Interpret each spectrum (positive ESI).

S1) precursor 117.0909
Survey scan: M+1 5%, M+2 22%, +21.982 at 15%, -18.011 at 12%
strong (>30%): 59.0491 [C3H7O+]
medium (5-30%): 53.8966 89.0596 [C4H9O2+] 115.0547
Call: Composition C6H13O2+; not identified further. Estimated probability 1.00. RT 1515 s. Collision energy 40.

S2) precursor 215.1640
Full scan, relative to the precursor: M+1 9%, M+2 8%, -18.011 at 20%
strong (>30%): 127.1115 [C8H15O+]
medium (5-30%): 51.9659 71.0490 [C4H7O+] 73.0649 [C4H9O+] 81.0702 [C6H9+] 109.1014 [C8H13+] 200.0297
Call: Composition C12H23O3+; not identified further. Estimated probability 0.96. RT 1515 s. Collision energy 40.

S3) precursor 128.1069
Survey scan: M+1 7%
strong (>30%): 128.1067 [C7H14NO+ (precursor)]
medium (5-30%): 58.0652 [C3H8N+] 60.0444 [C2H6NO+] 69.0697 [C5H9+] 100.0754 [C5H10NO+]
weak (<5%): 54.9236 57.0446 82.9122 89.0011
Call: Composition C7H14NO+; not identified further. Estimated probability 1.00. RT 1516 s. Collision energy 40.

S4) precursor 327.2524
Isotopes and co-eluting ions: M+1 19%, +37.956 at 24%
strong (>30%): 57.0699 [C4H9+] 98.9840 127.1114 [C8H15O+] 327.2522 [C19H35O4+ (precursor)]
medium (5-30%): 67.0540 [C5H7+] 109.1011 [C8H13+] 174.9909 226.2155 304.2872
Call: Composition C19H35O4+; not identified further. Possibly formed in the source. Estimated probability 0.98. RT 1516 s. Collision energy 40.

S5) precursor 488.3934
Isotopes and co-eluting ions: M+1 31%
strong (>30%): 57.0699 [C4H9+] 127.1113 [C8H15O+] 327.2520 [C19H35O4+]
medium (5-30%): 67.0541 [C5H7+] 109.1009 [C8H13+] 327.2081 327.2938
weak (<5%): 56.9224 81.0800 85.9584 143.8530 234.1086
Call: Best ion formula, uncertain: C27H54NO6+. RT 1516 s. Collision energy 40.

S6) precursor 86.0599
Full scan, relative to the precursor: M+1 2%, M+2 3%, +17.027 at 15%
strong (>30%): 86.0599 [C4H8NO+ (precursor)]
medium (5-30%): 69.0334 [C4H5O+]
weak (<5%): 56.0495 [C3H6N+] 57.0335 [C3H5O+] 64.0513 68.0492 [C4H6N+]
Call: Composition C4H8NO+; not identified further. Possibly formed in the source. Estimated probability 1.00. RT 1517 s. Collision energy 40.

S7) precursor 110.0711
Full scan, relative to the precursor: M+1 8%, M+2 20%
strong (>30%): 110.0708 [C5H8N3+ (precursor)]
medium (5-30%): 67.0413 68.0494 [C4H6N+] 68.9059 69.0446 [C3H5N2+] 102.9237
Call: Composition C5H8N3+; not identified further. Estimated probability 1.00. RT 1517 s. Collision energy 40.

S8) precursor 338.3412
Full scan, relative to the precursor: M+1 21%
strong (>30%): 338.3409 [C22H44NO+ (precursor)]
medium (5-30%): 55.0543 [C4H7+] 57.0699 [C4H9+] 67.0543 [C5H7+] 69.0698 [C5H9+] 71.0856 [C5H11+] 81.0699 [C6H9+] 83.0855 [C6H11+] 95.0856 [C7H11+] 97.0648 [C6H9O+] 97.1010 [C7H13+] 107.0854 [C8H11+] 109.1013 [C8H13+] 111.0802 [C7H11O+] 111.1167 [C8H15+] 114.0917 [C6H12NO+] 121.1008 [C9H13+] 135.1173 [C10H15+] 149.1320 [C11H17+] 303.3042 [C22H39+] 321.3149 [C22H41O+]
weak (<5%): 93.0699 [C7H9+]
Call: FA 22:1 amide, C22H43NO, [M+H]+ (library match). Compound class: fatty acid amide. RT 1518 s. Collision energy 40.

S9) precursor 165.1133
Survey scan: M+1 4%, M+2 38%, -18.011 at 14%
strong (>30%): 83.0602 [C4H7N2+] 148.0867 [C8H10N3+] 165.1137 [C8H13N4+ (precursor)]
medium (5-30%): 59.0492 59.0603 [C2H7N2+] 66.0337 [C4H4N+] 81.0698 [C6H9+] 84.9454 95.0853 97.0883 101.9480 107.0602 [C6H7N2+] 109.1007 111.9562 119.0855 124.0868 [C6H10N3+]
weak (<5%): 91.0546 102.9558 107.0850 109.0647
Call: Composition C8H13N4+; not identified further. Estimated probability 1.00. RT 1518 s. Collision energy 40.

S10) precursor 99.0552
strong (>30%): 99.0551 [C4H7N2O+ (precursor)]
medium (5-30%): 55.0178 [C3H3O+] 58.0653 71.0490 82.0284 [C4H4NO+]
Call: Composition C4H7N2O+; not identified further. Estimated probability 0.99. RT 1518 s. Collision energy 40.
Chance of each structure for C4H6N2O [M+H]+: 4,6-dihydro-3H-pyridazin-5-one, O=C1CCN=NC1, p=6%; 4,5-dihydro-3H-pyridazin-6-one, O=C1CCCN=N1, p=6%; other, p=88%

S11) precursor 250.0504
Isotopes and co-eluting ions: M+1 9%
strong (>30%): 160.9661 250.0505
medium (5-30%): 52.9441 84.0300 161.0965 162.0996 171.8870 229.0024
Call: Unassigned. RT 1518 s. Collision energy 40.

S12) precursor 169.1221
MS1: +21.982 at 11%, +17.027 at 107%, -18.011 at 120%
strong (>30%): 81.0700 [C6H9+] 93.0697 [C7H9+] 107.0853 [C8H11+] 109.0648 [C7H9O+] 109.1014 [C8H13+] 111.0805 [C7H11O+] 123.1166 [C9H15+] 133.1011 [C10H13+]
medium (5-30%): 55.0545 [C4H7+] 67.0543 [C5H7+] 70.0046 81.0745 91.0541 [C7H7+] 91.9638 95.0855 [C7H11+] 123.0804 [C8H11O+] 128.1071 151.1123 [C10H15O+] 152.0540 169.1217 [C10H17O2+ (precursor)]
Call: C10H17O2+; most likely C10H16O2 as [M+H]+. No structure assigned. Class: Lactones. Estimated probability 0.97. RT 1518 s. Collision energy 40.

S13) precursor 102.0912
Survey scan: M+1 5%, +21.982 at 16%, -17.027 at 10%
strong (>30%): 102.0912 [C5H12NO+ (precursor)]
medium (5-30%): 57.0448 60.0442 [C2H6NO+] 74.0600 [C3H8NO+] 74.0963 [C4H12N+]
weak (<5%): 56.0496 [C3H6N+] 57.0699 [C4H9+] 58.0652 [C3H8N+] 60.0810 [C3H10N+] 61.0397
Call: Composition C5H12NO+; not identified further. Class: Carboxylic acids and derivatives. Estimated probability 1.00. RT 1519 s. Collision energy 40.

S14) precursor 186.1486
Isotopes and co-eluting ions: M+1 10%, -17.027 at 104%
strong (>30%): 93.0697 [C7H9+] 107.0854 [C8H11+] 126.0556 133.1012 [C10H13+]
medium (5-30%): 133.1619 169.0840
Call: Composition C10H20NO2+; not identified further. Estimated probability 1.00. RT 1519 s. Collision energy 40.

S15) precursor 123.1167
strong (>30%): 80.0494 81.0696 [C6H9+] 95.0854 [C7H11+] 123.1164 [C9H15+ (precursor)]
medium (5-30%): 60.9740 67.0540 [C5H7+] 74.9890 79.0540 [C6H7+]
Call: Composition C9H15+; not identified further. Estimated probability 1.00. RT 1519 s. Collision energy 40.

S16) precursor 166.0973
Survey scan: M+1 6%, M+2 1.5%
strong (>30%): 124.0867 [C6H10N3+] 166.0974 [C8H12N3O+ (precursor)]
medium (5-30%): 125.0710 [C6H9N2O+] 149.0710 [C8H9N2O+]
weak (<5%): 73.0646 [C4H9O+] 83.0602 84.0441 123.0788 125.0360
Call: Composition C8H12N3O+; not identified further. Class: Organonitrogen compounds. Estimated probability 1.00. RT 1519 s. Collision energy 40.

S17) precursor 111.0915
strong (>30%): 111.0915 [C6H11N2+ (precursor)]
medium (5-30%): 55.0542 [C4H7+] 69.0698 [C5H9+] 70.0650 [C4H8N+] 83.0601 [C4H7N2+]
weak (<5%): 83.0489 83.0855 91.0546 93.0701 94.0650 [C6H8N+]
Call: Composition C6H11N2+; not identified further. Estimated probability 1.00. RT 1519 s. Collision energy 40.

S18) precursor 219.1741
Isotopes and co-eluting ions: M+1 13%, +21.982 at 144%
strong (>30%): 219.1737 [C15H23O+ (precursor)]
medium (5-30%): 95.0486 [C6H7O+] 121.1006 [C9H13+] 140.9996 203.1427 [C14H19O+]
weak (<5%): 105.0447 119.0849 [C9H11+] 130.0884 133.1009 [C10H13+] 146.1552 147.1156 159.1159 [C12H15+] 161.1319 [C12H17+] 187.1103
Call: Composition C15H23O+; not identified further. Estimated probability 1.00. RT 1520 s. Collision energy 40.
Chance of each structure for C15H24O2 [M+H-H2O]+: 3,5-Di-tert-butyl-4-hydroxybenzyl alcohol, CC(C)(C)c1cc(CO)cc(C(C)(C)C)c1O, p=30%; other, p=70%

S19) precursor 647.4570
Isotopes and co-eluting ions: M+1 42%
strong (>30%): 147.1170 [C11H15+] 647.4572 [C42H64O3P+ (precursor)]
medium (5-30%): 57.0699 [C4H9+] 197.8484 235.0508 [C12H12O3P+] 291.1151 [C16H20O3P+] 347.1789 [C27H23+] 394.4498 441.2827
Call: C42H64O3P+; most likely C42H63O3P as [M+H]+. No structure assigned. Class: Benzene and substituted derivatives. Estimated probability 0.94. RT 1520 s. Collision energy 40.
Chance of each structure for C42H63O3P [M+H]+: Irgafos 168, CC(C)(C)c1ccc(OP(Oc2ccc(C(C)(C)C)cc2C(C)(C)C)Oc2ccc(C(C)(C)C)cc2C(C)(C)C)c(C(C)(C)C)c1, p=30%; tris(3,5-ditert-butylphenyl) phosphite, CC(C)(C)c1cc(OP(Oc2cc(C(C)(C)C)cc(C(C)(C)C)c2)Oc2cc(C(C)(C)C)cc(C(C)(C)C)c2)cc(C(C)(C)C)c1, p=7%; other, p=63%

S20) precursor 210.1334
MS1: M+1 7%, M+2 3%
strong (>30%): 88.0755 [C4H10NO+] 106.0861 [C4H12NO2+] 210.1331 [C8H20NO5+ (precursor)]
medium (5-30%): 70.0650 [C4H8N+] 118.0860 [C5H12NO2+] 192.1225 [C8H18NO4+]
weak (<5%): 57.0336 [C3H5O+] 59.0493 123.0105 149.0229 182.1175
Call: Composition C8H20NO5+; not identified further. Class: Organonitrogen compounds. Estimated probability 1.00. RT 1520 s. Collision energy 40.

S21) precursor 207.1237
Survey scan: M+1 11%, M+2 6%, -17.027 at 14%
strong (>30%): 83.0602 [C4H7N2+] 124.0866 [C6H10N3+] 148.0865 [C8H10N3+] 165.1133 [C8H13N4+] 207.1239 [C10H15N4O+ (precursor)]
medium (5-30%): 115.9639 116.9714 133.9740 137.0956 166.0972 [C8H12N3O+] 184.0009
weak (<5%): 66.0336 [C4H4N+] 73.0645 84.0441 [C4H6NO+] 165.9906
Call: Composition C10H15N4O+; not identified further. Estimated probability 0.95. RT 1520 s. Collision energy 40.

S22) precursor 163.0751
strong (>30%): 105.0333 [C7H5O+] 163.0749 [C10H11O2+ (precursor)]
medium (5-30%): 55.0543 [C4H7+] 57.0699 89.0594 95.0489 [C6H7O+] 107.0853 [C8H11+] 117.0697 [C9H9+] 121.1008 135.0438 [C8H7O2+] 145.0641 [C10H9O+]
weak (<5%): 93.0698 107.0703 133.0272
Call: Composition C10H11O2+; not identified further. Estimated probability 1.00. RT 1521 s. Collision energy 40.
Chance of each structure for C10H10O2 [M+H]+: Benzoylacetone, CC(=O)CC(=O)c1ccccc1, p=28%; Allyl benzoate, C=CCOC(=O)c1ccccc1, p=10%; other, p=62%

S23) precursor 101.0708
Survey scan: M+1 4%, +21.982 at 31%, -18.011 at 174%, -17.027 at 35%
strong (>30%): 59.0604 [C2H7N2+]
medium (5-30%): 55.0543 83.0488 101.0706 [C4H9N2O+ (precursor)]
weak (<5%): 64.9349
Call: C4H9N2O+; most likely C4H8N2O as [M+H]+. No structure assigned. Estimated probability 0.97. RT 1521 s. Collision energy 40.

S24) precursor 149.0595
strong (>30%): 65.0385 [C5H5+] 121.0282 [C7H5O2+]
medium (5-30%): 93.0334 [C6H5O+] 105.0332 [C7H5O+] 111.0438 [C6H7O2+] 121.0392 149.0586 [C9H9O2+ (precursor)]
Call: Composition C9H9O2+; not identified further. Estimated probability 1.00. RT 1522 s. Collision energy 40.
Chance of each structure for C9H10O3 [M+H-H2O]+: Ethyl salicylate, CCOC(=O)c1ccccc1O, p=20%; 2-Ethoxybenzoic acid, CCOc1ccccc1C(=O)O, p=3%; other, p=77%

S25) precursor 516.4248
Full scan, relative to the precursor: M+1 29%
strong (>30%): 57.0700 [C4H9+] 327.2524 [C19H35O4+] 355.2836 [C21H39O4+]
medium (5-30%): 67.0542 [C5H7+] 71.0854 [C5H11+] 81.0699 [C6H9+] 85.1011 [C6H13+] 95.0853 [C7H11+] 109.1010 [C8H13+] 127.1114 [C8H15O+] 155.1428 [C10H19O+] 304.3079
weak (<5%): 60.9656 138.0526
Call: C29H58NO6+; most likely C29H54O6 as [M+NH4]+. No structure assigned. Class: Glycerolipids. Estimated probability 0.98. RT 1522 s. Collision energy 40.

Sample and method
Instrument: Thermo Q Exactive HF-X Orbitrap
Study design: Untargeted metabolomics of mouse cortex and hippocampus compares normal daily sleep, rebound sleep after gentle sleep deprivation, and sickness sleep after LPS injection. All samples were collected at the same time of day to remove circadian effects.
Sample metadata: run type: pooled QC; method: data-dependent MS/MS, positive mode; chromatography: HILIC; SeQuant ZIC- pHILIC (150 x 2.1mm,5um); material: Brain
Data set: Balancing brain metabolic states during sickness and recovery sleep
